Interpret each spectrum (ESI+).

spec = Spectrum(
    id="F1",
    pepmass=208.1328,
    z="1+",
    peaks=[(57.070, 7, "C4H9+"), (107.049, 3), (120.080, 2), (124.075, 100, "C7H10NO+ (C5H8O lost)"), (150.027, 2), (152.070, 87, "C8H10NO2+ (C4H8 lost)"), (162.127, 2), (179.994, 3), (180.138, 57, "C11H18NO+ (CO lost)"), (190.032, 2), (193.099, 2), (208.135, 10, "C12H18NO2+ precursor")]
)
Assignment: The ion is C12H18NO2+. Retention 17.2 min.

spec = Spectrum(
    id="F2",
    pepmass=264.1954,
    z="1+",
    peaks=[(124.910, 10), (125.095, 20, "C8H13O+"), (126.099, 22), (128.976, 10), (149.191, 12), (151.876, 11), (152.071, 100, "C8H10NO2+"), (157.884, 11), (185.827, 10), (194.116, 10, "C11H16NO2+ (C5H10 lost)"), (195.106, 11), (208.132, 28, "C12H18NO2+ (C4H8 lost)"), (235.954, 11), (260.798, 10), (264.198, 32, "C16H26NO2+ precursor")]
)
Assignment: Likely formula C16H25NO2 ([M+H]+, ion C16H26NO2+). Retention 17.2 min.

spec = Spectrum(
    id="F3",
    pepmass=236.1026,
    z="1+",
    peaks=[(162.030, 2), (190.061, 91, "C9H8N3O2+ (C2H6O lost)"), (208.071, 100, "C9H10N3O3+ (C2H4 lost)"), (218.092, 15, "C11H12N3O2+ (H2O lost)"), (236.103, 74, "C11H14N3O3+ precursor")]
)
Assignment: The ion is C11H14N3O3+. Retention 17.3 min.

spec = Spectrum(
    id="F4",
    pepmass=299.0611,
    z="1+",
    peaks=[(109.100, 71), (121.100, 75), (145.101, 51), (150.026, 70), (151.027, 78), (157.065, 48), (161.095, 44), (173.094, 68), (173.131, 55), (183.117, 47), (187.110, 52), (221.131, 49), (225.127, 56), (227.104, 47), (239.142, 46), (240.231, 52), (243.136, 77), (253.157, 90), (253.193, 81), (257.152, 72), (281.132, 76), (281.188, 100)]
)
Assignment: No confident match or formula. Retention 17.4 min.

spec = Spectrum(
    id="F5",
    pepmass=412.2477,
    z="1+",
    peaks=[(57.070, 3), (95.073, 3), (110.096, 100, "C7H12N+"), (136.075, 3), (159.080, 5, "C11H11O+"), (163.039, 2), (173.095, 3), (191.033, 12, "C10H7O4+"), (219.101, 9, "C13H15O3+"), (247.096, 18, "C14H15O4+"), (310.181, 3), (338.175, 3), (394.237, 8, "C25H32NO3+ (H2O lost)")]
)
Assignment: Likely formula C25H33NO4 ([M+H]+, ion C25H34NO4+). Retention 17.8 min.

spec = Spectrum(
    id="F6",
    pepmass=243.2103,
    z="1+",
    peaks=[(95.085, 2, "C7H11+"), (119.085, 4, "C9H11+"), (121.100, 2, "C9H13+"), (131.085, 2, "C10H11+"), (133.101, 3, "C10H13+"), (135.116, 3, "C10H15+"), (145.101, 8, "C11H13+ (C7H14 lost)"), (147.116, 3, "C11H15+ (C7H12 lost)"), (149.132, 2, "C11H17+ (C7H10 lost)"), (159.117, 11, "C12H15+ (C6H12 lost)"), (161.132, 2, "C12H17+ (C6H10 lost)"), (173.132, 10, "C13H17+ (C5H10 lost)"), (183.116, 2), (187.110, 2), (187.148, 20, "C14H19+ (C4H8 lost)"), (197.131, 2), (201.163, 7, "C15H21+ (C3H6 lost)"), (215.143, 3), (225.126, 2), (225.163, 2), (228.093, 6), (243.210, 100, "C18H27+ precursor")]
)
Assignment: The ion is C18H27+. Retention 17.9 min.
Structure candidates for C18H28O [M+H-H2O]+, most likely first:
- CCC=CCC=CCC=CC=CC(O)CC=CCC (in silico), p=4%
- CCC=CCC=CC=CC(O)CC=CCC=CCC (in silico), p=3%
- CCC=CCC=CCC=CCC=CC=CC(O)CC (in silico), p=3%
- none of these, p=90%

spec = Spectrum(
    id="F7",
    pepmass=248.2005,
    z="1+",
    peaks=[(91.054, 3, "C7H7+"), (130.159, 11, "C8H20N+"), (136.075, 1, "C8H10NO+"), (164.106, 1, "C10H14NO+ (C6H12 lost)"), (192.138, 8, "C12H18NO+ (C4H8 lost)"), (230.157, 1), (233.094, 1), (248.200, 100, "C16H26NO+ precursor")]
)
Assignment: Likely formula C16H25NO ([M+H]+, ion C16H26NO+). Retention 18.2 min.
Structure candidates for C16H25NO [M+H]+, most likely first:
- N-octyl-2-phenylacetamide, CCCCCCCCNC(=O)Cc1ccccc1, p=17%
- N,N-dibutyl-2-phenylacetamide, CCCCN(CCCC)C(=O)Cc1ccccc1, p=6%
- none of these, p=77%

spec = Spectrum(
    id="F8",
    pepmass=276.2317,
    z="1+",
    peaks=[(94.065, 5, "C6H8N+"), (136.112, 2), (192.138, 100, "C12H18NO+ (C6H12 lost)"), (234.185, 49, "C15H24NO+ (C3H6 lost)"), (276.232, 20, "C18H30NO+ precursor")]
)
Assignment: Likely formula C18H29NO ([M+H]+, ion C18H30NO+). Retention 18.5 min.
Structure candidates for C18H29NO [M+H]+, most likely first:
- N-[2,6-di(propan-2-yl)phenyl]hexanamide, CCCCCC(=O)Nc1c(C(C)C)cccc1C(C)C, p=43%
- N-(4-propan-2-ylphenyl)nonanamide, CCCCCCCCC(=O)Nc1ccc(C(C)C)cc1, p=7%
- none of these, p=50%

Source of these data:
Mass spectrometer: Q Exactive
Study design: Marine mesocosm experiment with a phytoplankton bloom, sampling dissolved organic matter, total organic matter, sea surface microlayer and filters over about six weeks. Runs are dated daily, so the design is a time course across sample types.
Run type: blank
Study: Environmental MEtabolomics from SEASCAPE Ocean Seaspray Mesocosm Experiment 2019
